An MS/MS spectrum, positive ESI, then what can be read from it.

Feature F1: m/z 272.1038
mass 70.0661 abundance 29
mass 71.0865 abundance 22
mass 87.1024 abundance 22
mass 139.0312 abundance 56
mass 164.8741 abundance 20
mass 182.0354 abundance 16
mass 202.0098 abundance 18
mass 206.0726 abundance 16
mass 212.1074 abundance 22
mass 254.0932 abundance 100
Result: C13H19ClNO3+; most likely C13H18ClNO3 as [M+H]+. No structure assigned. (p = 0.96).
Ranked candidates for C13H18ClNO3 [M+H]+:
  CC(NC(C)(CO)CO)C(=O)c1cccc(Cl)c1 (in silico): 0.11
  2-[bis(2-hydroxyethyl)amino]-1-(3-chlorophenyl)propan-1-one, CC(C(=O)c1cccc(Cl)c1)N(CCO)CCO: 0.06
  CC(NCC(O)C(C)O)C(=O)c1ccc(Cl)cc1 (in silico): 0.03
  something else: 0.80
Fragment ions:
  70.0661 C4H8N+
  71.0865 C5H11+
  139.0312 C8H8Cl+ (C5H11NO3 lost)
  182.0354 C9H9ClNO+ (C4H10O2 lost)
  206.0726 C12H13ClN+ (CH6O3 lost)
  254.0932 C13H17ClNO2+ (H2O lost)

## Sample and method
Source: Homo sapiens
Instrument: 6545 Q-TOF LC/MS
Project: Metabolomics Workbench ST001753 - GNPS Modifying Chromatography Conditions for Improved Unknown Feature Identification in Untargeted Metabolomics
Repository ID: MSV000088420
